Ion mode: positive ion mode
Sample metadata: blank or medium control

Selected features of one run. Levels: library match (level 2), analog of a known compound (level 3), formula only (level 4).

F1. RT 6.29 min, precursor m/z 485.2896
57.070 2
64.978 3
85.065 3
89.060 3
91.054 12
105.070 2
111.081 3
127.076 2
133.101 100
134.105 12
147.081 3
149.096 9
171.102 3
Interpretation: Level 3: C29H40O6 | [M+H]+ | C12OC(c3ccc(CCC)cc3)OC(C(O)CO)C1OC(c1ccc(CCC)cc1)OC2CCC or isomer. Belongs to Benzenoids > Benzene and substituted derivatives.
Peak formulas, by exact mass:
  91.054 C7H7+
  105.070 C8H9+
  111.081 C7H11O+
  133.101 C10H13+
  147.081 C10H11O+
  149.096 C10H13O+

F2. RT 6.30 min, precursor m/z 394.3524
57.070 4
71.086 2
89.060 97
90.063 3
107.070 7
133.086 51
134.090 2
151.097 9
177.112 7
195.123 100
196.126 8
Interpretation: C21H48NO5+; most likely C21H44O5 as [M+NH4]+. No structure assigned. Likely class: Organooxygen compounds.
Peak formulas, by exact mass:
  107.070 C4H11O3+
  151.097 C6H15O4+
  195.123 C8H19O5+
Chance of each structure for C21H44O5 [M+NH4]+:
  2-[2-[2-(2-tridecoxyethoxy)ethoxy]ethoxy]ethanol, CCCCCCCCCCCCCOCCOCCOCCOCCO: 0.13
  2-[2-[2-(2-tridecan-7-yloxyethoxy)ethoxy]ethoxy]ethanol, CCCCCCC(CCCCCC)OCCOCCOCCOCCO: 0.06
  CCCCCCCCCCCC(C)OCCOCCOCCOCCO (in silico): 0.04
  not listed: 0.77

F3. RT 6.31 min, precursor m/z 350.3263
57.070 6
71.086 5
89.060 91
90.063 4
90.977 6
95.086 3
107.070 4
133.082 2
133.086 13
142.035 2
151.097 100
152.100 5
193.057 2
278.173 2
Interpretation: C19H44NO4+; most likely C19H40O4 as [M+NH4]+. No structure assigned. Likely class: Organooxygen compounds.
Peak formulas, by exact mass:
  57.070 C4H9+
  71.086 C5H11+
  151.097 C6H15O4+
Chance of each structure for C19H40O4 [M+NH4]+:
  2-[2-(2-tridecoxyethoxy)ethoxy]ethanol, CCCCCCCCCCCCCOCCOCCOCCO: 0.50
  2-[2-(2-tridecan-2-yloxyethoxy)ethoxy]ethanol, CCCCCCCCCCCC(C)OCCOCCOCCO: 0.09
  not listed: 0.41

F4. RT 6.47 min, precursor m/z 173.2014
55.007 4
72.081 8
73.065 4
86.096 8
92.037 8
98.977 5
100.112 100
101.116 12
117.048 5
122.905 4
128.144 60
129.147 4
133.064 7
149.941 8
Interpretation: C10H25N2+; most likely C10H24N2 as [M+H]+. No structure assigned. Likely class: Organonitrogen compounds.
Peak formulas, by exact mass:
  72.081 C4H10N+
  86.096 C5H12N+ loss of C5H13N
  100.112 C6H14N+ loss of C4H11N
  128.144 C8H18N+ loss of C2H7N

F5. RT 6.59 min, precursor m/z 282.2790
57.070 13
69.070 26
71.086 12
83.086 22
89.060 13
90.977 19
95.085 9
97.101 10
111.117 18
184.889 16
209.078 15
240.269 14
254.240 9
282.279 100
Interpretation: Ion formula C18H36NO+; adduct and structure open.
Peak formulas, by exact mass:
  57.070 C4H9+
  69.070 C5H9+
  71.086 C5H11+
  83.086 C6H11+
  95.085 C7H11+
  97.101 C7H13+
  111.117 C8H15+
  240.269 C16H34N+ loss of C2H2O
  282.279 C18H36NO+ (precursor)
Chance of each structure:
  N-[(E)-hexadec-2-enyl]acetamide, CCCCCCCCCCCCCC=CCNC(C)=O as [M+H]+: 0.16
  N-[(2S,3R)-3-hydroxyhexadecan-2-yl]acetamide, CCCCCCCCCCCCCC(O)C(C)NC(C)=O as [M+H-H2O]+: 0.04
  not listed: 0.80

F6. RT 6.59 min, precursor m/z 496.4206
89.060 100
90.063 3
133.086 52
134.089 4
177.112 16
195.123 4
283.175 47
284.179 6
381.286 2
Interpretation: C26H58NO7+; most likely C26H54O7 as [M+NH4]+. No structure assigned. Likely class: Organooxygen compounds.
Peak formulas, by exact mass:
  195.123 C8H19O5+
  283.175 C12H27O7+
Chance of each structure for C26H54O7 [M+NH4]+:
  3,6,9,12,15,18-Hexaoxadotriacontan-1-ol, CCCCCCCCCCCCCCOCCOCCOCCOCCOCCOCCO: 0.30
  CCCCCCCCCCCCC(C)OCCOCCOCCOCCOCCOCCO (in silico): 0.07
  not listed: 0.63

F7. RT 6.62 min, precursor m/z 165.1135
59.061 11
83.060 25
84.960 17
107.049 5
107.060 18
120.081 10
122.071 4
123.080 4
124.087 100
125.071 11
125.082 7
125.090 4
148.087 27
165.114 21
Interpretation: Ion formula C8H13N4+; adduct and structure open.
Peak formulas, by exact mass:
  59.061 C2H7N2+
  83.060 C4H7N2+ loss of C4H6N2
  107.060 C6H7N2+ loss of C2H6N2
  122.071 C6H8N3+ loss of C2H5N
  124.087 C6H10N3+ loss of C2H3N
  125.082 C5H9N4+ loss of C3H4
  148.087 C8H10N3+ loss of NH3
  165.114 C8H13N4+ (precursor)

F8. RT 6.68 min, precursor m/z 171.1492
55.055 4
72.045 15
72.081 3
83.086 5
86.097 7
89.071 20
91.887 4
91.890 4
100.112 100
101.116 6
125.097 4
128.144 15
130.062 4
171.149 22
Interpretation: C9H19N2O+; most likely C9H18N2O as [M+H]+. No structure assigned.
Peak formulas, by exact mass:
  72.045 C3H6NO+ loss of C6H13N
  83.086 C6H11+ loss of C3H8N2O
  86.097 C5H12N+ loss of C4H7NO
  89.071 C3H9N2O+ loss of C6H10
  100.112 C6H14N+ loss of C3H5NO
  128.144 C8H18N+ loss of HNCO
  171.149 C9H19N2O+ (precursor)
Chance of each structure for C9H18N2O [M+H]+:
  3-amino-N-cyclohexylpropanamide, NCCC(=O)NC1CCCCC1: 0.04
  1-Cyclohexyl-3-ethylurea, CCNC(=O)NC1CCCCC1: 0.04
  2-amino-N-cyclohexylpropanamide, CC(N)C(=O)NC1CCCCC1: 0.03
  not listed: 0.89
